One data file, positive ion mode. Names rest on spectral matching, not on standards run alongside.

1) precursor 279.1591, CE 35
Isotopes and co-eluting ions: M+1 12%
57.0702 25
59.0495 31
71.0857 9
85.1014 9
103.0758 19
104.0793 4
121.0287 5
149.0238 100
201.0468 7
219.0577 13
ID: Ion C16H23O4+; neutral C16H22O4, RDBE 6; structure open. Elutes at 1191 s.
Fragment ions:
- 57.0702: C4H9+
- 59.0495: C3H7O+
- 71.0857: C5H11+
- 85.1014: C6H13+
- 103.0758: C5H11O2+
- 121.0287: C7H5O2+
- 149.0238: C8H5O3+

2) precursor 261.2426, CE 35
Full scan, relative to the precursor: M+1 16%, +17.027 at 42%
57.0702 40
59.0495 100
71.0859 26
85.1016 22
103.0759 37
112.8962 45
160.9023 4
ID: C15H33O3+; most likely C15H32O3 as [M+H]+. No structure assigned. Likely class: Organooxygen compounds. Elutes at 1194 s.
Chance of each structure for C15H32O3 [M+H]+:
- 1-[2-(2-methoxyethoxy)ethoxy]decane, CCCCCCCCCCOCCOCCOC 0.45
- none of these 0.55
Fragment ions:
- 57.0702: C4H9+
- 59.0495: C3H7O+
- 71.0859: C5H11+
- 85.1016: C6H13+
- 103.0759: C5H11O2+

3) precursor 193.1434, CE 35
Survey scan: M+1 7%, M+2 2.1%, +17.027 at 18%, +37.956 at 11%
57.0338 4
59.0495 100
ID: The ion is C9H21O4+. Elutes at 1184 s.
Chance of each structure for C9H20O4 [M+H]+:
- 2-[2-(2-hydroxypropoxy)propoxy]propan-1-ol, CC(O)COC(C)COC(C)CO 0.25
- 3-[3-(3-hydroxypropoxy)propoxy]propan-1-ol, OCCCOCCCOCCCO 0.13
- CC(CO)OCCCOCCCO (in silico) 0.03
- none of these 0.59
Fragment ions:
- 57.0338: C3H5O+
- 59.0495: C3H7O+

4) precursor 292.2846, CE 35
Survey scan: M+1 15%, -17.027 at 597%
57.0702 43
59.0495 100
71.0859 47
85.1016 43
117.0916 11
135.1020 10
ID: C16H38NO3+; most likely C16H34O3 as [M+NH4]+. No structure assigned. Elutes at 1196 s.
Fragment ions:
- 57.0702: C4H9+
- 59.0495: C3H7O+
- 71.0859: C5H11+
- 85.1016: C6H13+
- 117.0916: C6H13O2+
- 135.1020: C6H15O3+

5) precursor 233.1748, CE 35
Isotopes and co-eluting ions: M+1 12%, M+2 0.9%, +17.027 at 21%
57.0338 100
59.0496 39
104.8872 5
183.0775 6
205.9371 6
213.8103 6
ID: The ion is C12H25O4+. Elutes at 1200 s.
Chance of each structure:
- Tetrapropylene glycol, CC(O)COC(C)COC(C)COC(C)CO as [M+H-H2O]+ 0.05
- 3-[3-(3-prop-2-enoxypropoxy)propoxy]propan-1-ol, C=CCOCCCOCCCOCCCO as [M+H]+ 0.05
- CC=COC(C)COCC(C)OCC(C)O as [M+H]+ (in silico) 0.03
- none of these 0.87
Fragment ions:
- 57.0338: C3H5O+
- 59.0496: C3H7O+

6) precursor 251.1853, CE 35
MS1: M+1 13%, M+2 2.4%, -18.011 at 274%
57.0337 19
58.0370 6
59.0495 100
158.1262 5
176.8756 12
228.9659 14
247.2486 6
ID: The ion is C12H27O5+. Another ion of the same compound would help confirm this. Elutes at 1196 s.
Fragment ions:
- 57.0337: C3H5O+
- 59.0495: C3H7O+

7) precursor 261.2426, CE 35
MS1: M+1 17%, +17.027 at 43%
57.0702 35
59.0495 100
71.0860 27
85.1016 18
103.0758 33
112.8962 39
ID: C15H33O3+; most likely C15H32O3 as [M+H]+. No structure assigned. Likely class: Organooxygen compounds. Elutes at 1189 s.
Chance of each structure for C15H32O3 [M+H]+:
- 1-[2-(2-methoxyethoxy)ethoxy]decane, CCCCCCCCCCOCCOCCOC 0.45
- none of these 0.55
Fragment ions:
- 57.0702: C4H9+
- 59.0495: C3H7O+
- 71.0860: C5H11+
- 85.1016: C6H13+
- 103.0758: C5H11O2+

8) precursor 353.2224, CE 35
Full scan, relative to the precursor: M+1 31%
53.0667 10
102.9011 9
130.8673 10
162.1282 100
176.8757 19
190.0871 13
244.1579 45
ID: The ion is C22H29N2O2+. Elutes at 1193 s.
Fragment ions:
- 162.1282: C11H16N+
- 190.0871: C11H12NO2+
- 244.1579: C15H20N2O+•

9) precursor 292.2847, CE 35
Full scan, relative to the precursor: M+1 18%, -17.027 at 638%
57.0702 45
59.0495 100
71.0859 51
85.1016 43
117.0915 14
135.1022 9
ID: C16H38NO3+; most likely C16H34O3 as [M+NH4]+. No structure assigned. Elutes at 1191 s.
Fragment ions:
- 57.0702: C4H9+
- 59.0495: C3H7O+
- 71.0859: C5H11+
- 85.1016: C6H13+
- 117.0915: C6H13O2+
- 135.1022: C6H15O3+

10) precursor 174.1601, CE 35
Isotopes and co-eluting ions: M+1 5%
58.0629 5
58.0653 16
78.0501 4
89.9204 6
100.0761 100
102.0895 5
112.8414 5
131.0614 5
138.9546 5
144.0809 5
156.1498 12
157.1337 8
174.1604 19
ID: C8H20N3O+; most likely C8H19N3O as [M+H]+. No structure assigned. Likely class: Carboxylic acids and derivatives. Elutes at 1197 s.
Chance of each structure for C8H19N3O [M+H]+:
- N-[3-(3-aminopropylamino)propyl]acetamide, CC(=O)NCCCNCCCN 0.62
- none of these 0.38
Fragment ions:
- 58.0653: C3H8N+
- 100.0761: C5H10NO+
- 156.1498: C8H18N3+
- 157.1337: C8H17N2O+
- 174.1604: C8H20N3O+ precursor

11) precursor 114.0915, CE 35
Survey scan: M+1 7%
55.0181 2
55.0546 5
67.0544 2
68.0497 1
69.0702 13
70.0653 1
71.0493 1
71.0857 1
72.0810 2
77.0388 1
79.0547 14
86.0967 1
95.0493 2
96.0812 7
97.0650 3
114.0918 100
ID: The ion is C6H12NO+. Elutes at 1189 s.
Fragment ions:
- 55.0181: C3H3O+
- 55.0546: C4H7+
- 67.0544: C5H7+
- 68.0497: C4H6N+
- 69.0702: C5H9+
- 70.0653: C4H8N+
- 71.0493: C4H7O+
- 71.0857: C5H11+
- 72.0810: C4H10N+
- 79.0547: C6H7+
- 86.0967: C5H12N+
- 96.0812: C6H10N+
- 97.0650: C6H9O+
- 114.0918: C6H12NO+ precursor

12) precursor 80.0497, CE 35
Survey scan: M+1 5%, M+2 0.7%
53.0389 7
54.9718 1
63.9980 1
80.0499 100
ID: The ion is C5H6N+. Elutes at 1189 s.
Fragment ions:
- 53.0389: C4H5+
- 80.0499: C5H6N+ precursor

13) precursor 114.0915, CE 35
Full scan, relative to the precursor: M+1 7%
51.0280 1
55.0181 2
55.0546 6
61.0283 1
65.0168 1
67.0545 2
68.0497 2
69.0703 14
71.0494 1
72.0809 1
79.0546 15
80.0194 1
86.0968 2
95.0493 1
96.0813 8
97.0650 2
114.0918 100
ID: The ion is C6H12NO+. Elutes at 1194 s.
Fragment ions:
- 55.0181: C3H3O+
- 55.0546: C4H7+
- 67.0545: C5H7+
- 68.0497: C4H6N+
- 69.0703: C5H9+
- 71.0494: C4H7O+
- 72.0809: C4H10N+
- 79.0546: C6H7+
- 86.0968: C5H12N+
- 96.0813: C6H10N+
- 97.0650: C6H9O+
- 114.0918: C6H12NO+ precursor

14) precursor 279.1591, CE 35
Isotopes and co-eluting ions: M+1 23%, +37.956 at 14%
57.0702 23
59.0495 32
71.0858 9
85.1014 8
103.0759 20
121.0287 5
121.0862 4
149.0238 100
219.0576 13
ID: Best formula C16H22O4 as [M+H]+; not identified further. Elutes at 1186 s.
Fragment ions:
- 57.0702: C4H9+
- 59.0495: C3H7O+
- 71.0858: C5H11+
- 85.1014: C6H13+
- 103.0759: C5H11O2+
- 121.0287: C7H5O2+
- 121.0862: C5H13O3+
- 149.0238: C8H5O3+

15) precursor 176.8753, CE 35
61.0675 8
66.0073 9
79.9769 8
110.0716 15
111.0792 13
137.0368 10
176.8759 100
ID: Not annotated. Elutes at 1189 s.

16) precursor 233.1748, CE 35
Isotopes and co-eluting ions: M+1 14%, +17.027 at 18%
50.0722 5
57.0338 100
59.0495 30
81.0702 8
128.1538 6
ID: The ion is C12H25O4+. Elutes at 1194 s.
Chance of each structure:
- C=CCOCC(C)OCC(C)OCC(C)O as [M+H]+ 0.05
- Tetrapropylene glycol, CC(O)COC(C)COC(C)COC(C)CO as [M+H-H2O]+ 0.05
- none of these 0.90
Fragment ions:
- 57.0338: C3H5O+
- 59.0495: C3H7O+
- 81.0702: C6H9+

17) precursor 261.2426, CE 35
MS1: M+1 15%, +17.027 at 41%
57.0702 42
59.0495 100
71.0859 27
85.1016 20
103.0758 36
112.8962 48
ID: C15H33O3+; most likely C15H32O3 as [M+H]+. No structure assigned. Likely class: Organooxygen compounds. Elutes at 1200 s.
Chance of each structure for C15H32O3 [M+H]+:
- 1-[2-(2-methoxyethoxy)ethoxy]decane, CCCCCCCCCCOCCOCCOC 0.45
- none of these 0.55
Fragment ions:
- 57.0702: C4H9+
- 59.0495: C3H7O+
- 71.0859: C5H11+
- 85.1016: C6H13+
- 103.0758: C5H11O2+

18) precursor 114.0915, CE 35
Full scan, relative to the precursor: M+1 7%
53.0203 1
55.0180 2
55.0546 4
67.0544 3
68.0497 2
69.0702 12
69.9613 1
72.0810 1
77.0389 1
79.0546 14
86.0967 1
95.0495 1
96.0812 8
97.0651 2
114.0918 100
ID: The ion is C6H12NO+. Elutes at 1200 s.
Fragment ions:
- 55.0180: C3H3O+
- 55.0546: C4H7+
- 67.0544: C5H7+
- 68.0497: C4H6N+
- 69.0702: C5H9+
- 72.0810: C4H10N+
- 79.0546: C6H7+
- 86.0967: C5H12N+
- 96.0812: C6H10N+
- 97.0651: C6H9O+
- 114.0918: C6H12NO+ precursor

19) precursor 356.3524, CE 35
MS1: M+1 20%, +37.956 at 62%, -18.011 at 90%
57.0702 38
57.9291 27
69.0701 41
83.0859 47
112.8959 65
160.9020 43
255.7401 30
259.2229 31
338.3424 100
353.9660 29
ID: The ion is C22H46NO2+. Elutes at 1188 s.
Fragment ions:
- 57.0702: C4H9+
- 69.0701: C5H9+
- 83.0859: C6H11+
- 338.3424: C22H44NO+

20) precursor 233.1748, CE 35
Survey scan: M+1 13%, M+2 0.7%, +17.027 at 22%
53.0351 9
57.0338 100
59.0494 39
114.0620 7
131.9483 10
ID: The ion is C12H25O4+. Elutes at 1185 s.
Chance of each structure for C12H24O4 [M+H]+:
- 3-[3-(3-prop-2-enoxypropoxy)propoxy]propan-1-ol, C=CCOCCCOCCCOCCCO 0.06
- CCCCCCC(O)C(O)COC(=O)CC (in silico) 0.04
- none of these 0.90
Fragment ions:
- 57.0338: C3H5O+
- 59.0494: C3H7O+

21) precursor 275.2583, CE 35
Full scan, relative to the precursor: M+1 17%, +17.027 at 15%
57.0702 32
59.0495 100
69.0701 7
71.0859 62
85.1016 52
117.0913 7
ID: C16H35O3+; most likely C16H34O3 as [M+H]+. No structure assigned. Elutes at 1199 s.
Chance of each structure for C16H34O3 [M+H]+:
- 1-(1-decoxypropan-2-yloxy)propan-2-ol, CCCCCCCCCCOCC(C)OCC(C)O 0.11
- CC(C)CCCC(C)CCOCC(C)OCC(C)O (in silico) 0.08
- none of these 0.81
Fragment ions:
- 57.0702: C4H9+
- 59.0495: C3H7O+
- 69.0701: C5H9+
- 71.0859: C5H11+
- 85.1016: C6H13+
- 117.0913: C6H13O2+

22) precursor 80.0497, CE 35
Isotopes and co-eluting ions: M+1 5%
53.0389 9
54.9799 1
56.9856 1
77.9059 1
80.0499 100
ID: The ion is C5H6N+. Elutes at 1184 s.
Fragment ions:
- 53.0389: C4H5+
- 80.0499: C5H6N+ precursor

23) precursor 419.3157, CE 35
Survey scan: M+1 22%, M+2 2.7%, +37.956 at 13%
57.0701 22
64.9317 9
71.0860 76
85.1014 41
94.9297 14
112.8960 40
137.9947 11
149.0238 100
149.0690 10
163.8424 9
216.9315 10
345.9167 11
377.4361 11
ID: C26H43O4+; most likely C26H42O4 as [M+H]+. No structure assigned. Elutes at 1187 s.
Chance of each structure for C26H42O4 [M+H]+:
- Diisononyl phthalate, CC(C)CCCCCCOC(=O)c1ccccc1C(=O)OCCCCCCC(C)C 0.30
- Bis(3,5,5-trimethylhexyl) phthalate, CC(CCOC(=O)c1ccccc1C(=O)OCCC(C)CC(C)(C)C)CC(C)(C)C 0.06
- Dinonyl phthalate, CCCCCCCCCOC(=O)c1ccccc1C(=O)OCCCCCCCCC 0.04
- Octyl decyl phthalate, CCCCCCCCCCOC(=O)c1ccccc1C(=O)OCCCCCCCC 0.03
- none of these 0.57
Fragment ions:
- 57.0701: C4H9+
- 71.0860: C5H11+
- 85.1014: C6H13+
- 149.0238: C8H5O3+

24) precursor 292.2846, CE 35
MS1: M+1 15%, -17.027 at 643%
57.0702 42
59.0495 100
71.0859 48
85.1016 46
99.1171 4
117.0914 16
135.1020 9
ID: C16H38NO3+; most likely C16H34O3 as [M+NH4]+. No structure assigned. Elutes at 1186 s.
Fragment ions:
- 57.0702: C4H9+
- 59.0495: C3H7O+
- 71.0859: C5H11+
- 85.1016: C6H13+
- 99.1171: C7H15+
- 117.0914: C6H13O2+
- 135.1020: C6H15O3+

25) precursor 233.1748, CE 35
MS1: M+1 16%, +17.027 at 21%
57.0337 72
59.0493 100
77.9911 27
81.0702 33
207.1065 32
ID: The ion is C12H25O4+. Elutes at 1190 s.
Chance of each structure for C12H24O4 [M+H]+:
- 3-[3-(3-prop-2-enoxypropoxy)propoxy]propan-1-ol, C=CCOCCCOCCCOCCCO 0.15
- C=CCOCC(C)OCC(C)OCC(C)O 0.05
- none of these 0.80
Fragment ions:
- 57.0337: C3H5O+
- 59.0493: C3H7O+
- 81.0702: C6H9+

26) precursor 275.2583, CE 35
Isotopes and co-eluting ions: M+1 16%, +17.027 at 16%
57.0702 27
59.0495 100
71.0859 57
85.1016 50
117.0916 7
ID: C16H35O3+; most likely C16H34O3 as [M+H]+. No structure assigned. Elutes at 1189 s.
Chance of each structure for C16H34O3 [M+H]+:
- 1-(1-decoxypropan-2-yloxy)propan-2-ol, CCCCCCCCCCOCC(C)OCC(C)O 0.11
- CC(C)CCCC(C)CCOCC(C)OCC(C)O (in silico) 0.08
- none of these 0.81
Fragment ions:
- 57.0702: C4H9+
- 59.0495: C3H7O+
- 71.0859: C5H11+
- 85.1016: C6H13+
- 117.0916: C6H13O2+

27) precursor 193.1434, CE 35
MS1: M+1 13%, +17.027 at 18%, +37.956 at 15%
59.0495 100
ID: The ion is C9H21O4+. Elutes at 1195 s.
Fragment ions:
- 59.0495: C3H7O+

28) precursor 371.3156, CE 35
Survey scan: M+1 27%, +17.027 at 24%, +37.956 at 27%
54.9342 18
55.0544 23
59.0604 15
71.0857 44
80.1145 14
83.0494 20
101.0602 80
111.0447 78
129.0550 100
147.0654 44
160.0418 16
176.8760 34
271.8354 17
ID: Tentative: Di(2-ethylhexyl) adipate (C22H42O4, [M+H]+), CCCCC(CC)COC(=O)CCCCC(=O)OCC(CC)CCCC, or a close isomer. Belongs to Lipids and lipid-like molecules / Fatty Acyls. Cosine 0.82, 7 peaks. Elutes at 1186 s.
Fragment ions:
- 55.0544: C4H7+
- 71.0857: C5H11+
- 83.0494: C5H7O+
- 101.0602: C5H9O2+
- 111.0447: C6H7O2+
- 129.0550: C6H9O3+
- 147.0654: C6H11O4+

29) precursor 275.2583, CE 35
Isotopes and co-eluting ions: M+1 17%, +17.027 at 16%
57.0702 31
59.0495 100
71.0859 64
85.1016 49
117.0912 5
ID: C16H35O3+; most likely C16H34O3 as [M+H]+. No structure assigned. Elutes at 1194 s.
Chance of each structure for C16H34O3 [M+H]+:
- 1-(1-decoxypropan-2-yloxy)propan-2-ol, CCCCCCCCCCOCC(C)OCC(C)O 0.11
- CC(C)CCCC(C)CCOCC(C)OCC(C)O (in silico) 0.08
- none of these 0.81
Fragment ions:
- 57.0702: C4H9+
- 59.0495: C3H7O+
- 71.0859: C5H11+
- 85.1016: C6H13+
- 117.0912: C6H13O2+

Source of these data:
Species: Vibrio cholerae
MS platform: Thermo Fusion Orbitrap
Strain: N16961 background
Material: bacterial cells
Method: hilic pos
Data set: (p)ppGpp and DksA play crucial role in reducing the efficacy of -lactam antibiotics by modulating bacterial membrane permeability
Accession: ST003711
